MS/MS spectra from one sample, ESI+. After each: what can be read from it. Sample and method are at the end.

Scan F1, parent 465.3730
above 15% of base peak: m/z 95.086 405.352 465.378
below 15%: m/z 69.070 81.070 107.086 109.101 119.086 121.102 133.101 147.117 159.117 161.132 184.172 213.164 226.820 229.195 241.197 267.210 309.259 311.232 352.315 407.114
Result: Composition C32H49O2+; not identified further. (p = 0.98). Eluted at 418 s.
Fragment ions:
69.070 C5H9+
81.070 C6H9+
95.086 C7H11+
107.086 C8H11+
109.101 C8H13+
119.086 C9H11+
121.102 C9H13+
133.101 C10H13+
147.117 C11H15+
159.117 C12H15+
161.132 C12H17+
213.164 C16H21+
229.195 C17H25+
241.197 C18H25+
309.259 C23H33+
405.352 C30H45+ loss of C2H4O2
465.378 C32H49O2+ precursor

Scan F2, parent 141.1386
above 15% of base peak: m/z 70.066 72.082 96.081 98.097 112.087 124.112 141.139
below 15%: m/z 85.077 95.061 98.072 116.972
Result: Composition C8H17N2+; not identified further. (p = 0.99). Eluted at 419 s.
Fragment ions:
70.066 C4H8N+ loss of C4H9N
72.082 C4H10N+ loss of C4H7N
85.077 C4H9N2+ loss of C4H8
96.081 C6H10N+ loss of C2H7N
98.097 C6H12N+ loss of C2H5N
124.112 C8H14N+ loss of NH3
141.139 C8H17N2+ precursor

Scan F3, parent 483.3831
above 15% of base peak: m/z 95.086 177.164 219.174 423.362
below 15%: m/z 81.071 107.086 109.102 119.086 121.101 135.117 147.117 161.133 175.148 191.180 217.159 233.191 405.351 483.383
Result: Likely formula C32H50O3 ([M+H]+, ion C32H51O3+). Likely class: Prenol lipids. (p = 0.94). Eluted at 420 s.
Fragment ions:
81.071 C6H9+
95.086 C7H11+
107.086 C8H11+
109.102 C8H13+
119.086 C9H11+
121.101 C9H13+
135.117 C10H15+
147.117 C11H15+
161.133 C12H17+
175.148 C13H19+
177.164 C13H21+
191.180 C14H23+
217.159 C15H21O+
219.174 C15H23O+
233.191 C16H25O+
483.383 C32H51O3+ precursor

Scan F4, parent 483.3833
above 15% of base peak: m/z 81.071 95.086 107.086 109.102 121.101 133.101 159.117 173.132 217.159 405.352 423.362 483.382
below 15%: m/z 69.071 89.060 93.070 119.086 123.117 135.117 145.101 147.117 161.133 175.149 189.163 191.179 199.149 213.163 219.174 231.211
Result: Likely formula C32H50O3 ([M+H]+, ion C32H51O3+). Likely class: Prenol lipids. (p = 0.76). Eluted at 422 s.
Fragment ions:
69.071 C5H9+
81.071 C6H9+
93.070 C7H9+
95.086 C7H11+
107.086 C8H11+
109.102 C8H13+
119.086 C9H11+
121.101 C9H13+
123.117 C9H15+
133.101 C10H13+
135.117 C10H15+
145.101 C11H13+
147.117 C11H15+
159.117 C12H15+
161.133 C12H17+
175.149 C13H19+
191.179 C14H23+
199.149 C15H19+
217.159 C15H21O+
219.174 C15H23O+
231.211 C17H27+
405.352 C30H45+ loss of C2H6O3
423.362 C30H47O+ loss of C2H4O2
483.382 C32H51O3+ precursor

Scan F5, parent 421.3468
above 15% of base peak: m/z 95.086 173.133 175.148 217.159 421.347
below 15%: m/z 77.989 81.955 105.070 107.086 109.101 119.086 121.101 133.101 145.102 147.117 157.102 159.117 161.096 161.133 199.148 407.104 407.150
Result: Composition C30H45O+; not identified further. (p = 0.98). Eluted at 429 s.
Fragment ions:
95.086 C7H11+
105.070 C8H9+
107.086 C8H11+
109.101 C8H13+
119.086 C9H11+
121.101 C9H13+
133.101 C10H13+
145.102 C11H13+
147.117 C11H15+
157.102 C12H13+
159.117 C12H15+
161.096 C11H13O+
161.133 C12H17+
173.133 C13H17+
175.148 C13H19+
217.159 C15H21O+
421.347 C30H45O+ precursor

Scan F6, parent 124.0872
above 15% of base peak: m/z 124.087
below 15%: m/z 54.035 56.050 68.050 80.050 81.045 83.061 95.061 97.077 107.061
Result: Composition C6H10N3+; not identified further. (p = 1.00). Eluted at 431 s.
Fragment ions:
54.035 C3H4N+ loss of C3H6N2
56.050 C3H6N+ loss of C3H4N2
68.050 C4H6N+ loss of C2H4N2
80.050 C5H6N+ loss of CH4N2
81.045 C4H5N2+ loss of C2H5N
83.061 C4H7N2+ loss of C2H3N
95.061 C5H7N2+ loss of CH3N
97.077 C5H9N2+ loss of HCN
107.061 C6H7N2+ loss of NH3
124.087 C6H10N3+ precursor

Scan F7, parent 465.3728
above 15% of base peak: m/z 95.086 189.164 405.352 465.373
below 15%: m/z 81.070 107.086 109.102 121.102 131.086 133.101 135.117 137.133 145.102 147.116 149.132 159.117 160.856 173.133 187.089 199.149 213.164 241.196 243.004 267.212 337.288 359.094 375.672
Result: Composition C32H49O2+; not identified further. (p = 0.99). Eluted at 432 s.
Fragment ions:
81.070 C6H9+
95.086 C7H11+
107.086 C8H11+
109.102 C8H13+
121.102 C9H13+
131.086 C10H11+
133.101 C10H13+
135.117 C10H15+
137.133 C10H17+
145.102 C11H13+
159.117 C12H15+
173.133 C13H17+
189.164 C14H21+
199.149 C15H19+
213.164 C16H21+
241.196 C18H25+
267.212 C20H27+
405.352 C30H45+ loss of C2H4O2
465.373 C32H49O2+ precursor

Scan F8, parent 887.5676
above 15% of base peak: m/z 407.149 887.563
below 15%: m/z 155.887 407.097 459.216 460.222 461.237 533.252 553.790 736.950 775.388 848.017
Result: Not annotated. Eluted at 434 s.

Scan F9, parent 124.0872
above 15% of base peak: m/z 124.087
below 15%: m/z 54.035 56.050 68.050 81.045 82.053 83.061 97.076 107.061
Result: Composition C6H10N3+; not identified further. (p = 1.00). Eluted at 435 s.
Fragment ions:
54.035 C3H4N+ loss of C3H6N2
56.050 C3H6N+ loss of C3H4N2
68.050 C4H6N+ loss of C2H4N2
81.045 C4H5N2+ loss of C2H5N
83.061 C4H7N2+ loss of C2H3N
97.076 C5H9N2+ loss of HCN
107.061 C6H7N2+ loss of NH3
124.087 C6H10N3+ precursor

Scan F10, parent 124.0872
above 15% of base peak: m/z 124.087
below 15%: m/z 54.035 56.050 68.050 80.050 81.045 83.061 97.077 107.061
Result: Composition C6H10N3+; not identified further. (p = 1.00). Eluted at 438 s.
Fragment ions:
54.035 C3H4N+ loss of C3H6N2
56.050 C3H6N+ loss of C3H4N2
68.050 C4H6N+ loss of C2H4N2
80.050 C5H6N+ loss of CH4N2
81.045 C4H5N2+ loss of C2H5N
83.061 C4H7N2+ loss of C2H3N
97.077 C5H9N2+ loss of HCN
107.061 C6H7N2+ loss of NH3
124.087 C6H10N3+ precursor

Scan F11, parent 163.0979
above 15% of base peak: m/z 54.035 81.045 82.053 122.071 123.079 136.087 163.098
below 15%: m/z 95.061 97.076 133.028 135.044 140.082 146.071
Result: Composition C8H11N4+; not identified further. (p = 1.00). Eluted at 439 s.
Fragment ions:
54.035 C3H4N+
81.045 C4H5N2+ loss of C4H6N2
95.061 C5H7N2+ loss of C3H4N2
97.076 C5H9N2+ loss of C3H2N2
122.071 C6H8N3+ loss of C2H3N
123.079 C6H9N3+•
136.087 C7H10N3+ loss of HCN
146.071 C8H8N3+ loss of NH3
163.098 C8H11N4+ precursor

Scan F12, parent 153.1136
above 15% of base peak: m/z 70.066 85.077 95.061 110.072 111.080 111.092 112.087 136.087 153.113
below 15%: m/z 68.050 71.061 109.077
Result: Composition C7H13N4+; not identified further. (p = 1.00). Eluted at 439 s.
Fragment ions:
68.050 C4H6N+ loss of C3H7N3
70.066 C4H8N+ loss of C3H5N3
71.061 C3H7N2+ loss of C4H6N2
85.077 C4H9N2+ loss of C3H4N2
95.061 C5H7N2+ loss of C2H6N2
109.077 C6H9N2+ loss of CH4N2
110.072 C5H8N3+ loss of C2H5N
111.092 C6H11N2+ loss of CH2N2
112.087 C5H10N3+ loss of C2H3N
136.087 C7H10N3+ loss of NH3
153.113 C7H13N4+ precursor

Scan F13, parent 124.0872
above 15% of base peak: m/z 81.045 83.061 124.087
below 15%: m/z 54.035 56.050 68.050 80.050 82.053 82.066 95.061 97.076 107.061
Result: Level 3: related to the [M+H]+ ion of 5-methylcytosine, Cc1c[nH]c(=O)nc1N, with +CH2 -O (-1.9793 Da). 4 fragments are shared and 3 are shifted. Formula C6H9N3, [M+H]+. The scaffold is a hypothesis. Eluted at 440 s.
Fragment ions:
54.035 C3H4N+ loss of C3H6N2
56.050 C3H6N+ loss of C3H4N2
80.050 C5H6N+ loss of CH4N2
81.045 C4H5N2+ loss of C2H5N
83.061 C4H7N2+ loss of C2H3N
107.061 C6H7N2+ loss of NH3
124.087 C6H10N3+ precursor

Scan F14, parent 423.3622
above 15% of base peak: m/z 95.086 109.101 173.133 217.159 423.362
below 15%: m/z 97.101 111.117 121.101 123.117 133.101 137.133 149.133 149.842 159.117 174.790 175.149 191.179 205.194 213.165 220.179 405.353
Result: Composition C30H47O+; not identified further. (p = 0.98). Eluted at 442 s.
Fragment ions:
95.086 C7H11+
97.101 C7H13+
109.101 C8H13+
111.117 C8H15+
121.101 C9H13+
123.117 C9H15+
133.101 C10H13+
137.133 C10H17+
149.133 C11H17+
159.117 C12H15+
173.133 C13H17+
175.149 C13H19+
213.165 C16H21+
217.159 C15H21O+
405.353 C30H45+ loss of H2O
423.362 C30H47O+ precursor

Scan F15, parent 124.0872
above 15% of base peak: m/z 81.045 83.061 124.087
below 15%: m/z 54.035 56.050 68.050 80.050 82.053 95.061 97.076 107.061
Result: Composition C6H10N3+; not identified further. (p = 1.00). Eluted at 442 s.
Fragment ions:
54.035 C3H4N+ loss of C3H6N2
56.050 C3H6N+ loss of C3H4N2
68.050 C4H6N+ loss of C2H4N2
80.050 C5H6N+ loss of CH4N2
81.045 C4H5N2+ loss of C2H5N
83.061 C4H7N2+ loss of C2H3N
95.061 C5H7N2+ loss of CH3N
97.076 C5H9N2+ loss of HCN
107.061 C6H7N2+ loss of NH3
124.087 C6H10N3+ precursor

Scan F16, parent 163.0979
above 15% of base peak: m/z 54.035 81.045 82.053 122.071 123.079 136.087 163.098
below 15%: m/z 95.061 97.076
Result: Composition C8H11N4+; not identified further. (p = 1.00). Eluted at 443 s.
Fragment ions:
54.035 C3H4N+
81.045 C4H5N2+ loss of C4H6N2
95.061 C5H7N2+ loss of C3H4N2
97.076 C5H9N2+ loss of C3H2N2
122.071 C6H8N3+ loss of C2H3N
123.079 C6H9N3+•
136.087 C7H10N3+ loss of HCN
163.098 C8H11N4+ precursor

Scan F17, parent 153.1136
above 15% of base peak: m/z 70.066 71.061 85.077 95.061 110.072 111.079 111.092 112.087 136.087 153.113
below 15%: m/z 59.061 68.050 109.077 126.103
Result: Composition C7H13N4+; not identified further. (p = 1.00). Eluted at 444 s.
Fragment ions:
59.061 C2H7N2+ loss of C5H6N2
68.050 C4H6N+ loss of C3H7N3
70.066 C4H8N+ loss of C3H5N3
71.061 C3H7N2+ loss of C4H6N2
85.077 C4H9N2+ loss of C3H4N2
95.061 C5H7N2+ loss of C2H6N2
109.077 C6H9N2+ loss of CH4N2
110.072 C5H8N3+ loss of C2H5N
111.092 C6H11N2+ loss of CH2N2
112.087 C5H10N3+ loss of C2H3N
126.103 C6H12N3+ loss of HCN
136.087 C7H10N3+ loss of NH3
153.113 C7H13N4+ precursor

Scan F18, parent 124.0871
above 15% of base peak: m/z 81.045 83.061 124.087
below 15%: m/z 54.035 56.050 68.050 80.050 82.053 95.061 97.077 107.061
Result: Composition C6H10N3+; not identified further. (p = 1.00). Eluted at 445 s.
Fragment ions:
54.035 C3H4N+ loss of C3H6N2
56.050 C3H6N+ loss of C3H4N2
68.050 C4H6N+ loss of C2H4N2
80.050 C5H6N+ loss of CH4N2
81.045 C4H5N2+ loss of C2H5N
83.061 C4H7N2+ loss of C2H3N
95.061 C5H7N2+ loss of CH3N
97.077 C5H9N2+ loss of HCN
107.061 C6H7N2+ loss of NH3
124.087 C6H10N3+ precursor

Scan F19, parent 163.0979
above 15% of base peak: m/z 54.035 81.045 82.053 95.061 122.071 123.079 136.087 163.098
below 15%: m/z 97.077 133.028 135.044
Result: Composition C8H11N4+; not identified further. (p = 1.00). Eluted at 446 s.
Fragment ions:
54.035 C3H4N+
81.045 C4H5N2+ loss of C4H6N2
95.061 C5H7N2+ loss of C3H4N2
97.077 C5H9N2+ loss of C3H2N2
122.071 C6H8N3+ loss of C2H3N
123.079 C6H9N3+•
136.087 C7H10N3+ loss of HCN
163.098 C8H11N4+ precursor

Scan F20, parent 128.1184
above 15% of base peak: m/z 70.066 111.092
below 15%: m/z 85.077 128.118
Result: Composition C6H14N3+; not identified further. (p = 1.00). Eluted at 446 s.
Possible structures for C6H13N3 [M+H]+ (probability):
(2-methyl-1,4,5,6-tetrahydropyrimidin-6-yl)methanamine, CC1=NCCC(CN)N1: 0.13
3-(3-aminopropylamino)propanenitrile, N#CCCNCCCN: 0.06
other: 0.81
Fragment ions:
70.066 C4H8N+ loss of C2H6N2
85.077 C4H9N2+ loss of C2H5N
111.092 C6H11N2+ loss of NH3
128.118 C6H14N3+ precursor

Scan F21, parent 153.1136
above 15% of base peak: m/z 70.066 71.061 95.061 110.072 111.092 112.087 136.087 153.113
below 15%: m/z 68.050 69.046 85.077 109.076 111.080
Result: Composition C7H13N4+; not identified further. (p = 1.00). Eluted at 446 s.
Fragment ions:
68.050 C4H6N+ loss of C3H7N3
69.046 C3H5N2+ loss of C4H8N2
70.066 C4H8N+ loss of C3H5N3
71.061 C3H7N2+ loss of C4H6N2
85.077 C4H9N2+ loss of C3H4N2
95.061 C5H7N2+ loss of C2H6N2
109.076 C6H9N2+ loss of CH4N2
110.072 C5H8N3+ loss of C2H5N
111.092 C6H11N2+ loss of CH2N2
112.087 C5H10N3+ loss of C2H3N
136.087 C7H10N3+ loss of NH3
153.113 C7H13N4+ precursor

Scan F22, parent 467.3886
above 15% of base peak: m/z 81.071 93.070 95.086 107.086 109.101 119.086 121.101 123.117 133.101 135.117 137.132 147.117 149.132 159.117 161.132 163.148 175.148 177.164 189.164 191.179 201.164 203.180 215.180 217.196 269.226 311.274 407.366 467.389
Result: Composition C32H51O2+; not identified further. Likely class: Prenol lipids. (p = 1.00). Eluted at 446 s.
Fragment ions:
81.071 C6H9+
93.070 C7H9+
95.086 C7H11+
107.086 C8H11+
109.101 C8H13+
119.086 C9H11+
121.101 C9H13+
123.117 C9H15+
133.101 C10H13+
135.117 C10H15+
137.132 C10H17+
147.117 C11H15+
149.132 C11H17+
159.117 C12H15+
161.132 C12H17+
163.148 C12H19+
175.148 C13H19+
177.164 C13H21+
189.164 C14H21+
191.179 C14H23+
201.164 C15H21+
203.180 C15H23+
215.180 C16H23+
217.196 C16H25+
269.226 C20H29+
311.274 C23H35+
467.389 C32H51O2+ precursor

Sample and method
Organism or sample type: Baliospermum solanifolium
MS platform: Q Exactive
Method: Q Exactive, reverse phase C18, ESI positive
Extract: ethyl acetate (100%)
Material: leaves
Study: sdiv ecometabolomics toydataset
